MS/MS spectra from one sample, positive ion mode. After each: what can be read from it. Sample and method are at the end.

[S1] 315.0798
107.049=37|149.060=57 <C9H9O2+>|179.070=34|193.089=645 <C14H11N+•>|194.092=104|221.081=61|225.079=173 <C14H11NO2+•>|239.091=70|270.058=787 <C15H12NO2S+>|271.062=143|272.074=990 <C15H14NO2S+>|273.077=192|274.069=34|275.079=107|279.138=40|281.102=64|298.053=113 <C16H12NO3S+>|315.080=999 <C16H15N2O3S+ precursor>
Annotation: Likely formula C16H14N2O3S ([M+H]+, ion C16H15N2O3S+). tR 3.3 min.

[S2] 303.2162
67.055=97 <C5H7+>|69.070=66 <C5H9+>|79.054=90 <C6H7+>|81.070=119 <C6H9+>|85.065=48 <C5H9O+>|90.977=71|91.054=54 <C7H7+>|93.070=160 <C7H9+>|95.086=106 <C7H11+>|97.065=75 <C6H9O+>|99.080=45 <C6H11O+>|107.086=212 <C8H11+>|109.065=46 <C7H9O+>|109.101=59 <C8H13+>|111.081=70 <C7H11O+>|119.086=59 <C9H11+>|121.101=347 <C9H13+>|124.076=213|131.086=70 <C10H11+>|133.101=133 <C10H13+>|135.117=110 <C10H15+>|137.097=87 <C9H13O+>|147.117=90 <C11H15+>|148.076=220|149.096=79 <C10H13O+>|151.112=83 <C10H15O+>|153.091=72 <C9H13O2+>|166.086=77|180.102=692|181.105=88|213.164=131 <C16H21+>|231.174=115 <C16H23O+>|249.185=999 <C16H25O2+>|250.188=239|262.114=45|267.195=65 <C16H27O3+>
Annotation: Likely formula C16H30O5 ([M+H]+, ion C16H31O5+). Likely class: Fatty Acyls. tR 3.9 min.

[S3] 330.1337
125.060=30|127.112=33|133.065=365 <C9H9O+>|134.068=35|136.040=999 <C7H6NO2+>|137.043=85|144.139=43|149.096=30|154.050=399 <C7H8NO3+>|155.054=39|177.091=81 <C11H13O2+>|209.117=320 <C12H17O3+>|210.121=57|295.190=170|296.194=43
Annotation: Likely formula C18H19NO5 ([M+H]+, ion C18H20NO5+). Likely class: Benzene and substituted derivatives. tR 3.6 min.

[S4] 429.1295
97.029=34|141.019=82 <C6H5O4+>|180.081=454 <C13H10N+>|181.084=55|182.097=115 <C13H12N+>|208.076=55 <C14H10NO+>|210.092=999 <C14H12NO+>|211.095=174|236.071=37|253.097=269 <C15H13N2O2+>|254.081=414 <C15H12NO3+>|255.085=68|295.108=44 <C17H15N2O3+>
Annotation: Likely formula C21H20N2O8 ([M+H]+, ion C21H21N2O8+). Likely class: Benzazepines. tR 2.9 min.
Chance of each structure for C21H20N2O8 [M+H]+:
- 0.41 O=C(O)C1OC(NC(=O)N2c3ccccc3C3OC3c3ccccc32)C(O)C(O)C1O
- 0.12 O=C1Cc2ccccc2N(C(=O)NC2OC(C(=O)O)C(O)C(O)C2O)c2ccccc21
- 0.09 NC(=O)N1c2ccccc2C=C(OC2OC(C(=O)O)C(O)C(O)C2O)c2ccccc21
- 0.38 none of these

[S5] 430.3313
81.034=34 <C5H5O+>|86.097=14|93.070=19 <C7H9+>|95.086=17|100.076=55 <C5H10NO+>|105.070=13|107.086=16|109.101=16|116.071=21 <C5H10NO2+>|121.101=16|128.071=427 <C6H10NO2+>|129.074=20|140.107=42 <C8H14NO+>|145.101=17 <C11H13+>|147.117=17|156.102=21 <C8H14NO2+>|159.117=14|161.132=55 <C12H17+>|166.086=19 <C9H12NO2+>|180.102=16|238.180=17|255.211=29 <C19H27+>|273.221=38 <C19H29O+>|430.332=999 <C27H44NO3+ precursor>
Annotation: Ion formula C27H44NO3+; adduct and structure open. tR 3.4 min.

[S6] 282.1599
192.081=58 <C14H10N+>|194.097=490 <C14H12N+>|195.100=76|237.102=999 <C15H13N2O+>|238.106=182
Annotation: Likely formula C17H19N3O ([M+H]+, ion C17H20N3O+). Likely class: Benzazepines. tR 3.7 min.
Chance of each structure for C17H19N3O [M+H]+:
- 0.14 CN(C)C1Cc2ccccc2N(C(N)=O)c2ccccc21 (in silico)
- 0.86 none of these

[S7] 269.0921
180.081=999 <C13H10N+>|181.084=142|223.087=68 <C14H11N2O+>|224.071=338 <C14H10NO2+>|225.074=65|269.092=68 <C15H13N2O3+ precursor>
Annotation: Likely formula C15H12N2O3 ([M+H]+, ion C15H13N2O3+). Likely class: Benzazepines. tR 3.4 min.
Chance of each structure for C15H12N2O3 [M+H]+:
- 0.08 NC(=O)N1c2ccccc2C(C(=O)O)c2ccccc21 (in silico)
- 0.06 2,3-Dihydroxycarbamazepine, NC(=O)N1c2ccccc2C=Cc2cc(O)c(O)cc21
- 0.03 3,4-dihydroxybenzo[b][1]benzazepine-11-carboxamide, NC(=O)N1c2ccccc2C=Cc2c1ccc(O)c2O
- 0.83 none of these

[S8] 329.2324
67.055=288 <C5H7+>|81.070=553 <C6H9+>|85.065=175 <C5H9O+>|93.070=368 <C7H9+>|95.086=680 <C7H11+>|97.065=215 <C6H9O+>|105.070=147 <C8H9+>|107.086=298 <C8H11+>|109.101=429 <C8H13+>|119.086=227 <C9H11+>|121.101=330 <C9H13+>|123.117=180 <C9H15+>|133.065=175 <C9H9O+>|133.102=306 <C10H13+>|135.117=259 <C10H15+>|136.040=732|145.101=153 <C11H13+>|147.117=327 <C11H15+>|148.076=273|149.097=197 <C10H13O+>|153.092=197 <C9H13O2+>|155.107=163 <C9H15O2+>|157.101=146 <C12H13+>|159.117=216 <C12H15+>|167.107=204 <C10H15O2+>|209.118=271|239.095=144|271.066=390|275.200=811 <C18H27O2+>|276.204=175|277.181=150 <C17H25O3+>|284.074=558|285.079=174|286.089=555|293.211=999 <C18H29O3+>|294.214=282
Annotation: Ion formula C18H33O5+; adduct and structure open. tR 3.8 min.

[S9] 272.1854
55.055=62 <C4H7+>|62.060=661 <C2H8NO+>|67.055=109 <C5H7+>|69.070=193 <C5H9+>|81.070=206 <C6H9+>|83.086=92 <C6H11+>|90.977=138|91.054=62 <C7H7+>|91.890=73|93.070=74 <C7H9+>|95.086=254 <C7H11+>|97.065=81 <C6H9O+>|99.044=70 <C5H7O2+>|105.070=110 <C8H9+>|107.086=95 <C8H11+>|109.065=136 <C7H9O+>|109.101=107 <C8H13+>|111.044=96 <C6H7O2+>|111.081=87 <C7H11O+>|121.102=80 <C9H13+>|123.081=81 <C8H11O+>|133.101=310 <C10H13+>|137.096=95 <C9H13O+>|138.055=95 <C7H8NO2+>|147.117=297 <C11H15+>|151.112=130 <C10H15O+>|163.075=91|165.128=109 <C11H17O+>|175.112=110 <C12H15O+>|193.122=312 <C12H17O2+>|208.170=66 <C13H22NO+>|236.164=999 <C14H22NO2+>|237.168=165|254.175=541 <C14H24NO3+>|255.178=119|272.186=107 <C14H26NO4+ precursor>
Annotation: Ion formula C14H26NO4+; adduct and structure open. tR 3.9 min.

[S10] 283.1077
99.044=37|123.081=32|165.055=107 <C9H9O3+>|167.070=36|180.081=63 <C13H10N+>|183.102=32|197.084=50|207.102=89|208.076=109 <C14H10NO+>|223.096=38|223.133=46|225.078=337 <C14H11NO2+•>|226.082=50|238.086=417 <C15H12NO2+>|239.093=80|240.102=999 <C15H14NO2+>|241.105=150|249.112=53|265.143=44|267.123=32|283.108=871 <C16H15N2O3+ precursor>
Annotation: Likely formula C16H14N2O3 ([M+H]+, ion C16H15N2O3+). tR 3.3 min.
Chance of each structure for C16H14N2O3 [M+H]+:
- 0.27 3-hydroxy-2-methoxybenzo[b][1]benzazepine-11-carboxamide, COc1cc2c(cc1O)C=Cc1ccccc1N2C(N)=O
- 0.03 3-hydroxy-4-methoxybenzo[b][1]benzazepine-11-carboxamide, COc1c(O)ccc2c1C=Cc1ccccc1N2C(N)=O
- 0.70 none of these

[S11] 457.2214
59.050=140 <C3H7O+>|67.055=134 <C5H7+>|81.034=180 <C5H5O+>|81.070=133 <C6H9+>|93.070=144 <C7H9+>|95.049=999 <C6H7O+>|95.086=173 <C7H11+>|97.065=103 <C6H9O+>|107.086=249 <C8H11+>|109.065=154 <C7H9O+>|109.101=170 <C8H13+>|111.080=139 <C7H11O+>|119.086=243 <C9H11+>|121.102=180 <C9H13+>|131.086=136 <C10H11+>|133.101=199 <C10H13+>|143.086=144 <C11H11+>|145.065=139 <C10H9O+>|145.101=147 <C11H13+>|147.117=150 <C11H15+>|149.096=149 <C10H13O+>|157.101=119 <C12H13+>|171.117=147 <C13H15+>|180.102=277|183.117=119 <C14H15+>|185.097=130 <C13H13O+>|185.133=257 <C14H17+>|197.133=105 <C15H17+>|227.179=945 <C17H23+>|228.183=181|305.190=109 <C22H25O+>|331.137=136|332.150=332|334.129=124|351.195=210 <C23H27O3+>|457.221=126 <C26H33O7+ precursor>
Annotation: Ion formula C26H33O7+; adduct and structure open. tR 3.7 min.

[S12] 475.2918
70.065=910 <C4H8N+>|71.069=42|72.081=153 <C4H10N+>|120.081=277 <C8H10N+>|180.102=34|219.149=102 <C13H19N2O+>|229.155=999 <C11H21N2O3+>|230.158=114|307.129=40|352.151=30
Annotation: Likely formula C25H38N4O5 ([M+H]+, ion C25H39N4O5+). Likely class: Polypeptides. tR 3.1 min.
Chance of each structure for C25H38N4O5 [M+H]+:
- 0.08 CCC(C)C(NC(=O)C1CCCN1C(=O)C(Cc1ccccc1)NC(=O)C(N)C(C)C)C(=O)O (in silico)
- 0.07 CC(C)CC(NC(=O)C1CCCN1C(=O)C(Cc1ccccc1)NC(=O)C(N)C(C)C)C(=O)O (in silico)
- 0.85 none of these

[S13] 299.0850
89.060=33|95.085=42|133.086=26|209.084=220 <C14H11NO+•>|210.087=48|241.056=214 <C14H11NOS+•>|242.058=25|254.063=512 <C15H12NOS+>|255.067=81|256.079=818 <C15H14NOS+>|257.082=164|259.084=34|282.058=36 <C16H12NO2S+>|283.175=25|299.085=999 <C16H15N2O2S+ precursor>
Annotation: Formula C16H14N2O2S ([M+H]+), rings plus double bonds: 11. No structure assigned. tR 3.6 min.

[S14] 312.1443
95.086=47 <C7H11+>|105.070=34|109.065=31|110.060=36|123.081=37|124.076=999 <C7H10NO+>|125.079=83|126.092=47 <C7H12NO+>|138.092=151 <C8H12NO+>|166.086=319 <C9H12NO2+>|168.102=190 <C9H14NO2+>|206.118=69 <C12H16NO2+>|226.086=39|234.112=146 <C13H16NO3+>|248.128=68 <C14H18NO3+>|269.092=90|276.123=104 <C15H18NO4+>|294.134=162 <C15H20NO5+>|295.137=45|312.144=184 <C15H22NO6+ precursor>
Annotation: Ion formula C15H22NO6+; adduct and structure open. tR 3.0 min.
Chance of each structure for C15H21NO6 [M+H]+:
- 0.14 Domoic acid, CC(=CC=CC(C)C(=O)O)C1CNC(C(=O)O)C1CC(=O)O
- 0.86 none of these

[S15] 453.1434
178.078=64|180.081=124 <C13H10N+>|190.065=127 <C14H8N+>|206.084=68|207.092=999 <C14H11N2+>|208.095=124|219.053=66 <C8H12ClN2O3+>|235.098=332 <C14H11N4+>|236.101=40
Annotation: Ion formula C22H22ClN6O3+; adduct and structure open. tR 3.5 min.

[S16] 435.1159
157.011=216 <C4H6NaO5+>|180.102=69 <C10H14NO2+>|181.050=44 <C9H9O4+>|192.081=43 <C14H10N+>|242.027=37|259.084=591 <C15H12N2NaO+>|260.088=87|301.095=999 <C17H14N2NaO2+>|302.098=247|331.105=189 <C18H16N2NaO3+>|332.109=44|389.110=67 <C20H18N2NaO5+>|399.094=58|417.104=62|435.116=896 <C21H20N2NaO7+ precursor>
Annotation: Likely formula C21H20N2O7 ([M+Na]+, ion C21H20N2NaO7+). Likely class: Benzazepines. This ion alone may not settle the call. tR 3.2 min.

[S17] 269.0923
180.081=77 <C13H10N+>|196.076=57 <C13H10NO+>|208.076=63 <C14H10NO+>|210.092=77 <C14H12NO+>|224.071=291 <C14H10NO2+>|225.074=41|226.086=999 <C14H12NO2+>|227.090=164|252.065=34|254.081=39|269.092=716 <C15H13N2O3+ precursor>
Annotation: Likely formula C15H12N2O3 ([M+H]+, ion C15H13N2O3+). Likely class: Benzazepines. tR 2.9 min.
Chance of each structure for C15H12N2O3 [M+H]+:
- 0.27 2,3-Dihydroxycarbamazepine, NC(=O)N1c2ccccc2C=Cc2cc(O)c(O)cc21
- 0.73 none of these

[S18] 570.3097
70.065=865 <C4H8N+>|81.034=125 <C5H5O+>|81.070=137 <C6H9+>|100.076=166 <C5H10NO+>|109.065=118 <C7H9O+>|121.065=497 <C8H9O+>|121.101=107 <C9H13+>|133.101=181 <C10H13+>|135.081=115 <C9H11O+>|140.107=135 <C8H14NO+>|156.102=165 <C8H14NO2+>|159.117=114 <C12H15+>|161.096=261 <C11H13O+>|161.132=759 <C12H17+>|165.091=101 <C10H13O2+>|178.123=162 <C11H16NO+>|179.107=130 <C11H15O2+>|180.102=159 <C10H14NO2+>|207.092=127|255.211=722 <C19H27+>|256.214=185|273.222=188 <C19H29O+>|353.179=662 <C19H29O4S+>|354.182=185|365.283=254 <C26H37O+>|394.310=279 <C27H40NO+>|395.313=117|412.321=999 <C27H42NO2+>|413.324=354|430.331=352 <C27H44NO3+>|463.251=200 <C26H39O5S+>|472.340=140|492.278=135 <C27H42NO5S+>|510.289=692 <C27H44NO6S+>|511.293=247|570.311=310 <C29H48NO8S+ precursor>
Annotation: Likely formula C29H47NO8S ([M+H]+, ion C29H48NO8S+). Likely class: Steroids and steroid derivatives. tR 3.5 min.

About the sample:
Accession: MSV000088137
